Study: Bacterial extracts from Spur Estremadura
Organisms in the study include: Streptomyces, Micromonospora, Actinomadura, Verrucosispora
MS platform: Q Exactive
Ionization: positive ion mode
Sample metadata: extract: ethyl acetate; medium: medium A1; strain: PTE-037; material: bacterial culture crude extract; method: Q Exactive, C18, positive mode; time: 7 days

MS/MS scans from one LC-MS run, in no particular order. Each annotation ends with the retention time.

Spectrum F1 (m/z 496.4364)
strong (>30%): 191.143 [C13H19O+] 163.148 [C12H19+] 209.153 [C13H21O2+] 149.132 [C11H17+] 123.117 [C9H15+] 107.086 [C8H11+]
medium (5-30%): 93.070 [C7H9+] 173.132 [C13H17+] 81.070 [C6H9+] 95.086 [C7H11+]
-> Ion formula C30H58NO4+; adduct and structure open. Retention 7.7 min.

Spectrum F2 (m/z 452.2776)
strong (>30%): 311.258 [C19H35O3+]
medium (5-30%): 280.264 [C18H34NO+] 306.703 81.071 [C6H9+] 306.733 306.675 95.086 [C7H11+] 97.102 [C7H13+] 121.101 [C9H13+] 237.221 [C16H29O+]
-> Level 3: LPE 16:1 | C21H42NO7P | [M+H]+. Retention 6.4 min.

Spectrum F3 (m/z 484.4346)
strong (>30%): 193.159 [C13H21O+] 175.148 [C13H19+]
medium (5-30%): 95.086 [C7H11+] 133.101 [C10H13+] 119.086 [C9H11+] 109.101 [C8H13+] 151.148 [C11H19+] 135.117 [C10H15+] 147.117 [C11H15+] 137.096 [C9H13O+]
-> Ion formula C29H58NO4+; adduct and structure open. Retention 7.3 min.

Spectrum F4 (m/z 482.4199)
strong (>30%): 191.143 [C13H19O+] 163.148 [C12H19+] 209.154 [C13H21O2+] 149.132 [C11H17+] 107.086 [C8H11+]
medium (5-30%): 123.117 [C9H15+] 93.070 [C7H9+] 173.132 [C13H17+] 81.070 [C6H9+] 95.086 [C7H11+]
-> Ion formula C29H56NO4+; adduct and structure open. Class: Fatty Acyls. Retention 7.0 min.

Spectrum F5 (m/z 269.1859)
strong (>30%): 165.091 [C10H13O2+] 224.128 [C12H18NO3+]
medium (5-30%): 182.117 [C10H16NO2+] 207.101
weak (<5%): 150.067
-> Ion C14H25N2O3+; neutral C14H24N2O3, RDBE 4; structure open. Retention 3.8 min.

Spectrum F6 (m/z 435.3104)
strong (>30%): 149.023 [C8H5O3+]
medium (5-30%): 85.102 [C6H13+] 83.086 [C6H11+] 167.034 [C8H7O4+] 125.133 [C9H17+] 143.143 [C9H19O+]
weak (<5%): 98.985 89.950 279.904
-> C26H43O5+ fits the precursor and fragments; [M+H]+ of C26H42O5. Structure not assigned. Retention 7.3 min.

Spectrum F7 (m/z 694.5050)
strong (>30%): 553.482 [C34H65O5+]
medium (5-30%): 95.086 [C7H11+] 109.101 [C8H13+] 83.086 [C6H11+] 81.070 [C6H9+] 123.117 [C9H15+] 313.274 [C19H37O3+] 97.102 [C7H13+] 85.102 [C6H13+] 239.238 [C16H31O+]
-> Ion formula C36H73NO9P+; adduct and structure open. Class: Glycerophospholipids. Retention 8.9 min.

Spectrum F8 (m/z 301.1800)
strong (>30%): 121.065 [C8H9O+] 283.169 [C19H23O2+] 147.080 [C10H11O+] 301.180 [C19H25O3+ precursor] 173.096 [C12H13O+] 149.096 [C10H13O+] 265.159 [C19H21O+]
medium (5-30%): 135.081 [C9H11O+] 97.065 [C6H9O+] 187.111 [C13H15O+]
-> C19H25O3+; most likely C19H24O3 as [M+H]+. No structure assigned. Class: Steroids and steroid derivatives. Retention 4.9 min.
Possible structures for C19H24O3 [M+H]+ (probability): CC12C=CC(=O)C=C1CCC1C2C(O)CC2(C)C(=O)CCC12, p=0.15 | CC12C=CC(=O)CC1=CC(O)C1C2CCC2(C)C(=O)CCC12, p=0.04 | CC12C=CC(=O)C=C1CCC1C2CC(O)C2(C)C(=O)CCC12, p=0.03 | 14-Hydroxyandrosta-1,4-diene-3,17-dione, CC12C=CC(=O)C=C1CCC1C2CCC2(C)C(=O)CCC12O, p=0.03 | not listed, p=0.75

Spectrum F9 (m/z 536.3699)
strong (>30%): 184.073 [C5H15NO4P+] 104.107 [C5H14NO+]
medium (5-30%): 536.371 [C27H55NO7P+ precursor] 86.097 [C5H12N+] 518.361 [C27H53NO6P+] 125.000 [C2H6O4P+] 102.129 [C6H16N+]
-> Fragments are those of a lysophosphatidylcholine. Mass fits LPC 19:1, C27H54NO7P, as [M+H]+. Retention 6.8 min.

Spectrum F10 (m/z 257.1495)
strong (>30%): 201.123 [C9H17N2O3+] 165.102 [C9H13N2O+]
medium (5-30%): 100.040 [C4H6NO2+] 84.081 [C5H10N+] 257.150 [C12H21N2O4+ precursor] 154.086 [C8H12NO2+] 138.091 [C8H12NO+] 137.107 [C8H13N2+] 122.097 [C8H12N+] 112.040 [C5H6NO2+]
-> Ion formula C12H21N2O4+; adduct and structure open. Retention 3.5 min.

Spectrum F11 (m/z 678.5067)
strong (>30%): 537.488 [C34H65O4+]
medium (5-30%): 95.086 [C7H11+] 81.071 [C6H9+] 109.101 [C8H13+] 83.086 [C6H11+] 97.102 [C7H13+] 85.102 [C6H13+] 123.117 [C9H15+] 111.117 [C8H15+]
weak (<5%): 137.133 [C10H17+]
-> Fragments are those of a phosphatidylethanolamine. Mass fits PE 31:0, C36H72NO8P, as [M+H]+. Retention 7.0 min.

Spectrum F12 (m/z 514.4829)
strong (>30%): 191.143 [C13H19O+] 209.154 [C13H21O2+] 121.065 [C8H9O+] 149.133 [C11H17+] 153.091 [C9H13O2+] 135.080 [C9H11O+] 93.070 [C7H9+] 139.075 [C8H11O2+] 173.133 [C13H17+] 95.086 [C7H11+]
-> Tentative composition C31H64NO4+. Retention 7.9 min.

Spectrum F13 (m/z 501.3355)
strong (>30%): 466.298 [C26H44NO4S+] 126.022 [C2H8NO3S+]
medium (5-30%): 341.284 [C24H37O+] 323.273 [C24H35+]
weak (<5%): 135.117 [C10H15+] 208.063 177.127 149.132 213.164 290.142
-> [M+NH4]+ of C26H45NO5S: Taurolithocholic acid, CC(CCC(=O)NCCS(=O)(=O)O)C1CCC2C3CCC4CC(O)CCC4(C)C3CCC12C, or an isomer much like it. Class: Steroids and steroid derivatives. Retention 6.7 min.
Possible structures for C26H45NO5S [M+NH4]+ (probability): Taurolithocholic acid, CC(CCC(=O)NCCS(=O)(=O)O)C1CCC2C3CCC4CC(O)CCC4(C)C3CCC12C, p=0.42 | CC(CCC(=O)NCCS(=O)(=O)O)C1CCC2C3CCC4CC(O)CCC4(C)C3CC(C)C12, p=0.03 | not listed, p=0.55

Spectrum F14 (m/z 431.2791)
strong (>30%): 139.112 [C9H15O+] 121.101 [C9H13+] 95.086 [C7H11+]
medium (5-30%): 85.102 [C6H13+] 149.023 [C8H5O3+] 93.070 [C7H9+] 81.071 [C6H9+]
weak (<5%): 79.027 117.072 358.196
-> Formula only (level 4): C26H38O5, [M+H]+. Retention 6.9 min.

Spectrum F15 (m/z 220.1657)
strong (>30%): 175.108 [C7H15N2O3+] 115.087 [C5H11N2O+]
medium (5-30%): 97.076 [C5H9N2+] 133.097 [C5H13N2O2+] 202.085 128.951 80.050 [C5H6N+]
weak (<5%): 202.208 176.972 86.097
-> Ion formula C9H22N3O3+; adduct and structure open. Retention 2.9 min.

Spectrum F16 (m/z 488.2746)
strong (>30%): 445.232 [C20H39NaO7P+] 325.274 [C20H37O3+] 488.275 [C22H44NNaO7P+ precursor]
medium (5-30%): 120.966 427.221 [C20H37NaO6P+] 164.008 [C2H8NNaO4P+] 281.190 [C20H25O+] 195.002 [C3H9NaO6P+] 171.113 443.326
-> C22H44NNaO7P+; most likely C22H44NO7P as [M+Na]+. No structure assigned. Class: Glycerophospholipids. Retention 6.5 min.

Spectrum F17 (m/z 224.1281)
strong (>30%): 165.091 [C10H13O2+]
medium (5-30%): 113.964 159.969 141.959 150.067 [C9H10O2+•] 182.118 [C10H16NO2+]
weak (<5%): 131.974 207.101 [C12H15O3+] 224.128 [C12H18NO3+ precursor]
-> Ion formula C12H18NO3+; adduct and structure open. Class: Benzene and substituted derivatives. Retention 3.8 min.

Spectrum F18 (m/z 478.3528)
strong (>30%): 141.127 [C9H17O+]
medium (5-30%): 149.023 [C8H5O3+] 85.102 [C6H13+] 123.117 [C9H15+]
weak (<5%): 81.070 127.148 433.348 85.065
-> Tentative composition C28H48NO5+. Retention 7.3 min.

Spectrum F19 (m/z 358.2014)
strong (>30%): 91.055 [C7H7+] 149.023 [C8H5O3+]
medium (5-30%): 205.085 [C12H13O3+] 239.199 176.803 332.988
weak (<5%): 89.065
-> C21H28NO4+; most likely C21H24O4 as [M+NH4]+. No structure assigned. Class: Benzene and substituted derivatives. Retention 6.8 min.
Possible structures for C21H24O4 [M+NH4]+ (probability): 1-O-butyl 2-O-(1-phenylpropyl) benzene-1,2-dicarboxylate, CCCCOC(=O)c1ccccc1C(=O)OC(CC)c1ccccc1, p=0.11 | 1-O-butyl 2-O-(3-phenylpropyl) benzene-1,2-dicarboxylate, CCCCOC(=O)c1ccccc1C(=O)OCCCc1ccccc1, p=0.06 | 1-O-butyl 3-O-(3-phenylpropyl) benzene-1,3-dicarboxylate, CCCCOC(=O)c1cccc(C(=O)OCCCc2ccccc2)c1, p=0.03 | not listed, p=0.80

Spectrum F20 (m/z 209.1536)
strong (>30%): 107.086 [C8H11+] 163.148 [C12H19+] 191.143 [C13H19O+] 93.070 [C7H9+] 149.132 [C11H17+] 123.117 [C9H15+] 81.070 [C6H9+] 95.086 [C7H11+] 79.055 [C6H7+] 121.101 [C9H13+]
-> Ion formula C13H21O2+; adduct and structure open. Retention 0.9 min.

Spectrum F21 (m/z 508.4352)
strong (>30%): 191.143 [C13H19O+] 163.148 [C12H19+] 209.154 [C13H21O2+] 149.132 [C11H17+] 107.086 [C8H11+] 128.143 123.117 [C9H15+]
medium (5-30%): 93.070 [C7H9+] 173.133 [C13H17+] 81.070 [C6H9+]
-> Ion formula C31H58NO4+; adduct and structure open. Retention 7.2 min.

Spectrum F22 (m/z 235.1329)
strong (>30%): 235.133 [C14H19O3+ precursor]
medium (5-30%): 159.117 [C12H15+] 121.065 [C8H9O+] 175.112 [C12H15O+] 157.101 [C12H13+] 189.127 [C13H17O+] 170.958 119.086 [C9H11+] 152.947 185.096 [C13H13O+]
-> Ion formula C14H19O3+; adduct and structure open. Class: Pyrans. Retention 6.4 min.
